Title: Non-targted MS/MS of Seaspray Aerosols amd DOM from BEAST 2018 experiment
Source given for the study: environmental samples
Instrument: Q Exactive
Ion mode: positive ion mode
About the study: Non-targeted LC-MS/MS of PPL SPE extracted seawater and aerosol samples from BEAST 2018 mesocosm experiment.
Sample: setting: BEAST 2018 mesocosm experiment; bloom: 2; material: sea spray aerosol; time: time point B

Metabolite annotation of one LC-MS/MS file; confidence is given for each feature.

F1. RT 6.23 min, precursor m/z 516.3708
75.0438 | 14 "C3H7O2+"; 85.0642 | 5 "C5H9O+"; 87.0435 | 12 "C4H7O2+"; 89.0591 | 79 "C4H9O2+"; 97.0640 | 7 "C6H9O+";
99.0797 | 10 "C6H11O+"; 101.0590 | 28 "C5H9O2+"; 103.0746 | 100 "C5H11O2+"; 113.0590 | 6 "C6H9O2+"; 115.0745 | 29 "C6H11O2+";
117.0902 | 46 "C6H13O2+"; 131.0693 | 4 "C6H11O3+"; 133.0850 | 38 "C6H13O3+"; 145.0846 | 5 "C7H13O3+"; 147.1005 | 41 "C7H15O3+";
161.1161 | 39 "C8H17O3+"; 173.1161 | 13 "C9H17O3+"; 175.1317 | 9 "C9H19O3+"; 191.1264 | 20 "C9H19O4+"; 205.1420 | 18 "C10H21O4+";
219.1577 | 12 "C11H23O4+"; 249.1677 | 8 "C12H25O5+"; 263.1839 | 5 "C13H27O5+"; 307.2096 | 5; 325.2203 | 5 "C15H33O7+";
499.3449 | 12 "C24H51O10+"; 516.3768 | 11
Call: Likely formula C24H50O10 ([M+NH4]+, ion C24H54NO10+). (p = 0.99)

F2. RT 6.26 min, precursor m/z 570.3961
95.0485 | 4 "C6H7O+"; 95.0849 | 13 "C7H11+"; 102.0543 | 7 "C4H8NO2+"; 110.0957 | 4 "C7H12N+"; 112.0749 | 10 "C6H10NO+";
121.1003 | 4 "C9H13+"; 122.0955 | 4 "C8H12N+"; 123.0796 | 4 "C8H11O+"; 138.0903 | 4 "C8H12NO+"; 156.1009 | 17 "C8H14NO2+";
163.1105 | 4 "C11H15O+"; 186.1113 | 7 "C9H16NO3+"; 196.1319 | 7 "C11H18NO2+"; 208.1682 | 4 "C13H22NO+"; 210.1475 | 6 "C12H20NO2+";
236.1630 | 12 "C14H22NO2+"; 264.1940 | 9 "C16H26NO2+"; 282.2044 | 9 "C16H28NO3+"; 284.1841 | 4 "C15H26NO4+"; 292.1889 | 7 "C17H26NO3+";
310.1990 | 11 "C17H28NO4+"; 328.2092 | 7 "C17H30NO5+"; 442.3286 | 6 "C28H44NO3+"; 460.3390 | 11 "C28H46NO4+"; 478.3499 | 14 "C28H48NO5+";
498.3552 | 5 "C31H48NO4+"; 516.3647 | 22 "C31H50NO5+"; 534.3755 | 44 "C31H52NO6+"; 552.3860 | 82 "C31H54NO7+"; 570.3981 | 100 "C31H56NO8+ precursor"
Call: Likely formula C31H55NO8 ([M+H]+, ion C31H56NO8+). (p = 0.80)

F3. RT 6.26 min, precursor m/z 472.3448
85.0644 | 5 "C5H9O+"; 87.0436 | 4 "C4H7O2+"; 89.0592 | 63 "C4H9O2+"; 101.0591 | 19 "C5H9O2+"; 103.0747 | 100 "C5H11O2+";
115.0747 | 7 "C6H11O2+"; 117.0902 | 45 "C6H13O2+"; 120.0468 | 6; 138.0572 | 5; 147.1006 | 46 "C7H15O3+";
161.1163 | 32 "C8H17O3+"; 175.1318 | 15 "C9H19O3+"; 205.1421 | 18 "C10H21O4+"; 219.1578 | 9 "C11H23O4+"; 233.1736 | 5 "C12H25O4+";
263.1840 | 4; 455.3192 | 10 "C22H47O9+"
Call: Likely formula C22H46O9 ([M+NH4]+, ion C22H50NO9+). (p = 0.94)

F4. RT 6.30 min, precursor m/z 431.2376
81.0695 | 15 "C6H9+"; 83.0851 | 13 "C6H11+"; 98.9835 | 51 "H4O4P+"; 99.0798 | 7 "C6H11O+"; 101.0954 | 19 "C6H13O+";
117.0902 | 6 "C6H13O2+"; 124.9990 | 25 "C2H6O4P+"; 143.0095 | 100 "C2H8O5P+"; 155.0094 | 7 "C3H8O5P+"; 169.0250 | 9 "C4H10O5P+";
187.0354 | 36 "C4H12O6P+"; 197.0560 | 20 "C6H14O5P+"; 199.0717 | 25 "C6H16O5P+"; 215.0663 | 4 "C6H16O6P+"; 241.0820 | 27 "C8H18O6P+";
243.0977 | 60 "C8H20O6P+"; 259.0926 | 11 "C8H20O7P+"; 287.1238 | 8; 295.1289 | 9; 297.1443 | 33 "C12H26O6P+";
313.1390 | 12 "C12H26O7P+"; 315.1545 | 15 "C12H28O7P+"; 331.1500 | 4 "C12H28O8P+"; 341.1705 | 14 "C14H30O7P+"; 359.1806 | 17 "C14H32O8P+";
395.2163 | 5; 413.2274 | 19 "C18H38O8P+"; 431.2390 | 24 "C18H40O9P+ precursor"
Call: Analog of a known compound (CCCCOCCOP(=O)(OCCOCCCC)OCCOCCC(C)O); mass difference +15.9949, +O. Likely C18H39O9P, observed as [M+H]+. The formula is firmer than the structure.

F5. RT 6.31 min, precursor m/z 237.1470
81.0694 | 1 "C6H9+"; 83.0487 | 2 "C5H7O+"; 85.0278 | 2 "C4H5O2+"; 93.0692 | 3 "C7H9+"; 95.0484 | 1 "C6H7O+";
99.0433 | 3 "C5H7O2+"; 105.0690 | 1 "C8H9+"; 107.0847 | 2 "C8H11+"; 109.0639 | 4 "C7H9O+"; 111.0796 | 1 "C7H11O+";
117.0689 | 1 "C9H9+"; 119.0846 | 2 "C9H11+"; 121.0638 | 4 "C8H9O+"; 121.1002 | 1 "C9H13+"; 131.0845 | 3 "C10H11+";
133.1001 | 2 "C10H13+"; 135.0793 | 4 "C9H11O+"; 135.1157 | 2 "C10H15+"; 137.0587 | 5 "C8H9O2+"; 139.0742 | 3 "C8H11O2+";
144.0922 | 2; 149.1314 | 1 "C11H17+"; 151.0742 | 2 "C9H11O2+"; 153.0898 | 2 "C9H13O2+"; 159.1157 | 24 "C12H15+";
161.0948 | 2 "C11H13O+"; 163.0741 | 8 "C10H11O2+"; 173.1313 | 2 "C13H17+"; 177.1260 | 7 "C12H17O+"; 181.0845 | 14 "C10H13O3+";
191.1416 | 2 "C13H19O+"; 201.1257 | 2 "C14H17O+"; 219.1364 | 8 "C14H19O2+"; 237.1467 | 100 "C14H21O3+ precursor"
Call: The ion is C14H21O3+. (p = 1.00)

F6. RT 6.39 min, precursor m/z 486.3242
87.0436 | 11 "C4H7O2+"; 89.0592 | 17 "C4H9O2+"; 101.0591 | 10 "C5H9O2+"; 103.0747 | 27 "C5H11O2+"; 112.0498 | 7;
117.0539 | 100 "C5H9O3+"; 131.0695 | 66 "C6H11O3+"; 133.0850 | 6 "C6H13O3+"; 147.1006 | 9 "C7H15O3+"; 161.1160 | 5 "C8H17O3+";
175.0957 | 8 "C8H15O4+"
Call: Likely formula C22H44O10 ([M+NH4]+, ion C22H48NO10+). Likely class: Carboxylic acids and derivatives. (p = 0.98).
Chance of each structure for C22H44O10 [M+NH4]+: COCCOCCOCCOCCOCCOCCOCCOCCC(=O)OC(C)(C)C (0.16); CCCCOCCOCCOCCOCCOCCOCCOCCOCCC(=O)OC (0.11); CCOC(=O)CCOCCOCCOCCOCCOCCOCCOCCOC(C)C (0.05); not listed (0.68)

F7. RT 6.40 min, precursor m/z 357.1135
159.0642 | 26 "C7H11O4+"; 237.0719 | 10 "C10H14NaO5+"; 275.1106 | 5 "C12H19O7+"; 297.0926 | 100 "C12H18NaO7+"; 357.1133 | 76 "C14H22NaO9+ precursor"
Call: Likely formula C14H22O9 ([M+Na]+, ion C14H22NaO9+). (p = 1.00).
Chance of each structure for C14H22O9 [M+Na]+: [2-acetyloxy-3-(2,3-diacetyloxypropoxy)propyl] acetate, CC(=O)OCC(COCC(COC(C)=O)OC(C)=O)OC(C)=O (0.43); CC(=O)OCC(COC(C)=O)OCC(COC(C)=O)OC(C)=O (0.13); CC(=O)OCC(COC(C)=O)OC(COC(C)=O)COC(C)=O (0.09); not listed (0.35)

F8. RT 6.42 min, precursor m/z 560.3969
85.0644 | 5 "C5H9O+"; 87.0436 | 12 "C4H7O2+"; 89.0592 | 100 "C4H9O2+"; 101.0591 | 23 "C5H9O2+"; 103.0747 | 82 "C5H11O2+";
115.0745 | 5 "C6H11O2+"; 117.0902 | 14 "C6H13O2+"; 131.0693 | 5 "C6H11O3+"; 133.0851 | 34 "C6H13O3+"; 145.0850 | 4 "C7H13O3+";
147.1006 | 53 "C7H15O3+"; 161.1163 | 24 "C8H17O3+"; 175.1327 | 5; 177.1113 | 4 "C8H17O4+"; 191.1265 | 13 "C9H19O4+";
205.1419 | 12 "C10H21O4+"; 219.1573 | 5 "C11H23O4+"; 249.1677 | 4 "C12H25O5+"; 543.3719 | 4
Call: Likely formula C26H54O11 ([M+NH4]+, ion C26H58NO11+). (p = 0.96)

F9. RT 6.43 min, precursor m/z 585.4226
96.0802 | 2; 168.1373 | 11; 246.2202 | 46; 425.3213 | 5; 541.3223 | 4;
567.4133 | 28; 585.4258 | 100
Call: No confident match or formula.

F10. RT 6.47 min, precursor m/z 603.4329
96.0800 | 1 "C6H10N+"; 121.1002 | 1 "C9H13+"; 140.1061 | 2 "C8H14NO+"; 199.1464 | 1 "C15H19+"; 246.2200 | 12 "C17H28N+";
264.2304 | 18 "C17H30NO+"; 508.3753 | 1 "C33H50NO3+"; 526.3853 | 7 "C33H52NO4+"; 567.4135 | 2; 585.4229 | 14 "C35H57N2O5+";
603.4328 | 100 "C35H59N2O6+ precursor"
Call: The ion is C35H59N2O6+. (p = 0.98)

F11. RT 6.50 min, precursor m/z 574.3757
87.0435 | 6 "C4H7O2+"; 89.0591 | 23 "C4H9O2+"; 101.0591 | 7 "C5H9O2+"; 103.0747 | 19 "C5H11O2+"; 117.0538 | 100 "C5H9O3+";
131.0694 | 39 "C6H11O3+"; 133.0851 | 12 "C6H13O3+"; 147.1006 | 12 "C7H15O3+"; 175.0957 | 5 "C8H15O4+"; 191.1265 | 4 "C9H19O4+"
Call: Likely formula C26H52O12 ([M+NH4]+, ion C26H56NO12+). (p = 0.98).
Chance of each structure for C26H52O12 [M+NH4]+: COCCOCCOCCOCCOCCOCCOCCOCCOCCOCCC(=O)OC(C)(C)C (0.07); CCOCCOCCOCCOCCOCCOCCOCCOCCOCCOCC(=O)OC(C)(C)C (0.05); CCCCOCCOCCOCCOCCOCCOCCOCCOCCOCCOCCC(=O)OC (0.04); not listed (0.84)

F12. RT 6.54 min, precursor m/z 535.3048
81.0693 | 1 "C6H9+"; 83.0486 | 1 "C5H7O+"; 85.0641 | 1 "C5H9O+"; 93.0693 | 1 "C7H9+"; 94.0642 | 1;
95.0486 | 2 "C6H7O+"; 95.0849 | 1 "C7H11+"; 97.0639 | 1 "C6H9O+"; 99.0431 | 1 "C5H7O2+"; 105.0689 | 1 "C8H9+";
107.0846 | 1 "C8H11+"; 109.0641 | 1 "C7H9O+"; 109.0999 | 1 "C8H13+"; 119.0845 | 1 "C9H11+"; 121.0639 | 1 "C8H9O+";
121.1001 | 1 "C9H13+"; 125.0948 | 1 "C8H13O+"; 135.0795 | 1 "C9H11O+"; 145.0999 | 1 "C11H13+"; 149.0946 | 1 "C10H13O+";
151.0740 | 1 "C9H11O2+"; 161.0946 | 1 "C11H13O+"; 163.1102 | 1 "C11H15O+"; 214.1568 | 1; 229.1800 | 1;
256.2038 | 1; 259.0531 | 2; 299.1075 | 2; 343.2065 | 1 "C16H32NaO6+"; 354.2772 | 1;
405.2474 | 1; 447.2895 | 4 "C21H44NaO8+"; 463.2844 | 14 "C21H44NaO9+"; 477.3007 | 12 "C22H46NaO9+"; 491.3613 | 5;
535.3046 | 100 "C24H48NaO11+ precursor"
Call: Likely formula C24H48O11 ([M+Na]+, ion C24H48NaO11+). This ion alone may not settle the call. (p = 0.93)

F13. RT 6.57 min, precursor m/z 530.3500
81.0696 | 4 "C6H9+"; 85.0643 | 6 "C5H9O+"; 87.0436 | 7 "C4H7O2+"; 89.0591 | 26 "C4H9O2+"; 95.0847 | 5 "C7H11+";
97.0641 | 5 "C6H9O+"; 101.0590 | 31 "C5H9O2+"; 103.0383 | 42 "C4H7O3+"; 103.0747 | 46 "C5H11O2+"; 115.0747 | 8 "C6H11O2+";
117.0538 | 100 "C5H9O3+"; 117.0903 | 17 "C6H13O2+"; 119.0846 | 4 "C9H11+"; 131.0694 | 40 "C6H11O3+"; 133.0852 | 8 "C6H13O3+";
135.0795 | 8 "C9H11O+"; 147.0642 | 27 "C6H11O4+"; 147.1006 | 14 "C7H15O3+"; 161.0798 | 7 "C7H13O4+"; 161.1163 | 14 "C8H17O3+";
175.0952 | 6 "C8H15O4+"; 175.1107 | 5 "C12H15O+"; 175.1323 | 5 "C9H19O3+"; 205.1413 | 7 "C10H21O4+"; 219.1572 | 5 "C11H23O4+";
513.3236 | 4 "C24H49O11+"; 530.3549 | 19 "C24H52NO11+ precursor"
Call: Likely formula C24H48O11 ([M+NH4]+, ion C24H52NO11+). (p = 0.98).
Chance of each structure for C24H48O11 [M+NH4]+: COCCOCCOCCOCCOCCOCCOCCOCCOCCC(=O)OC(C)(C)C (0.09); CCCCOCCOCCOCCOCCOCCOCCOCCOCCOCCC(=O)OC (0.05); not listed (0.86)

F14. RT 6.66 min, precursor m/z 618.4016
85.0644 | 4 "C5H9O+"; 87.0436 | 13 "C4H7O2+"; 89.0592 | 45 "C4H9O2+"; 101.0590 | 12 "C5H9O2+"; 103.0383 | 36 "C4H7O3+";
103.0747 | 30 "C5H11O2+"; 115.0748 | 5 "C6H11O2+"; 117.0538 | 100 "C5H9O3+"; 117.0901 | 6 "C6H13O2+"; 131.0693 | 21 "C6H11O3+";
133.0850 | 20 "C6H13O3+"; 147.1005 | 17 "C7H15O3+"; 161.0799 | 7 "C7H13O4+"; 161.1163 | 6 "C8H17O3+"; 168.1369 | 8 "C10H18NO+";
175.0953 | 5 "C8H15O4+"; 191.1261 | 5 "C9H19O4+"; 205.1422 | 6 "C10H21O4+"
Call: Likely formula C28H56O13 ([M+NH4]+, ion C28H60NO13+). (p = 0.97)

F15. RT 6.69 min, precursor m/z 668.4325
81.0695 | 4 "C6H9+"; 85.0643 | 6 "C5H9O+"; 88.0388 | 32 "C3H6NO2+"; 91.0537 | 3 "C7H7+"; 93.0693 | 6 "C7H9+";
95.0486 | 3 "C6H7O+"; 95.0849 | 5 "C7H11+"; 105.0691 | 4 "C8H9+"; 107.0848 | 9 "C8H11+"; 109.1005 | 5 "C8H13+";
110.0957 | 3 "C7H12N+"; 111.0797 | 8 "C7H11O+"; 113.0589 | 4 "C6H9O2+"; 119.0847 | 7 "C9H11+"; 121.1004 | 12 "C9H13+";
125.0952 | 3 "C8H13O+"; 133.1002 | 5 "C10H13+"; 135.0795 | 4 "C9H11O+"; 135.1159 | 5 "C10H15+"; 137.0953 | 5 "C9H13O+";
145.1002 | 3 "C11H13+"; 147.1158 | 3 "C11H15+"; 149.0952 | 3 "C10H13O+"; 151.1107 | 3 "C10H15O+"; 153.0900 | 3 "C9H13O2+";
155.1056 | 7 "C9H15O2+"; 161.0950 | 4 "C11H13O+"; 167.1061 | 3 "C10H15O2+"; 175.1470 | 6 "C13H19+"; 211.1312 | 3 "C12H19O3+";
238.1785 | 3 "C14H24NO2+"; 280.1890 | 7 "C16H26NO3+"; 298.1994 | 10 "C16H28NO4+"; 632.4126 | 5 "C36H58NO8+"; 650.4230 | 15 "C36H60NO9+";
668.4345 | 100 "C36H62NO10+ precursor"
Call: The ion is C36H62NO10+. (p = 0.99)

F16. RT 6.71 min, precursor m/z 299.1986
79.0539 | 16 "C6H7+"; 81.0695 | 15 "C6H9+"; 91.0537 | 16 "C7H7+"; 93.0693 | 28 "C7H9+"; 95.0849 | 13 "C7H11+";
105.0692 | 16 "C8H9+"; 107.0847 | 16 "C8H11+"; 109.1003 | 8 "C8H13+"; 117.0690 | 26 "C9H9+"; 119.0848 | 23 "C9H11+";
121.1004 | 13 "C9H13+"; 123.0796 | 8 "C8H11O+"; 129.0690 | 27 "C10H9+"; 131.0847 | 18 "C10H11+"; 133.1003 | 16 "C10H13+";
135.0793 | 9 "C9H11O+"; 143.0846 | 37 "C11H11+"; 145.1002 | 46 "C11H13+"; 147.1158 | 13 "C11H15+"; 157.1002 | 74 "C12H13+";
159.1158 | 33 "C12H15+"; 161.0950 | 9 "C11H13O+"; 169.0998 | 16 "C13H13+"; 171.1157 | 28 "C13H15+"; 172.1234 | 15 "C13H16+•";
173.1312 | 11 "C13H17+"; 183.1158 | 18 "C14H15+"; 185.1313 | 34 "C14H17+"; 197.1313 | 19 "C15H17+"; 199.1469 | 11 "C15H19+";
201.1258 | 17 "C14H17O+"; 215.1419 | 16 "C15H19O+"; 239.1781 | 8 "C18H23+"; 263.1797 | 11; 281.1886 | 20 "C20H25O+";
299.1987 | 100 "C20H27O2+ precursor"
Call: The ion is C20H27O2+. (p = 1.00)

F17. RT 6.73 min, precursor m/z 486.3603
87.0435 | 5 "C4H7O2+"; 89.0591 | 5 "C4H9O2+"; 99.0798 | 6 "C6H11O+"; 101.0591 | 13 "C5H9O2+"; 103.0747 | 67 "C5H11O2+";
115.0746 | 18 "C6H11O2+"; 117.0538 | 7 "C5H9O3+"; 117.0902 | 100 "C6H13O2+"; 131.0694 | 4 "C6H11O3+"; 161.1162 | 33 "C8H17O3+";
175.1317 | 36 "C9H19O3+"; 219.1577 | 16 "C11H23O4+"; 233.1731 | 9 "C12H25O4+"; 237.1677 | 5 "C11H25O5+"; 277.1992 | 6;
295.2103 | 5 "C14H31O6+"; 469.3349 | 11 "C23H49O9+"; 486.3588 | 6 "C23H52NO9+ precursor"
Call: Likely formula C23H48O9 ([M+NH4]+, ion C23H52NO9+). (p = 0.98)

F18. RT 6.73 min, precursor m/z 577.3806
112.1112 | 2 "C7H14N+"; 170.1527 | 10 "C10H20NO+"; 177.0897 | 2 "C11H13O2+"; 437.2978 | 11 "C24H41N2O5+"; 461.3343 | 2 "C27H45N2O4+";
501.3289 | 1 "C29H45N2O5+"; 515.3806 | 1 "C31H51N2O4+"; 541.3598 | 5 "C32H49N2O5+"; 559.3705 | 29 "C32H51N2O6+"; 577.3809 | 100 "C32H53N2O7+ precursor"
Call: Tentative composition C32H53N2O7+. (p = 0.66)
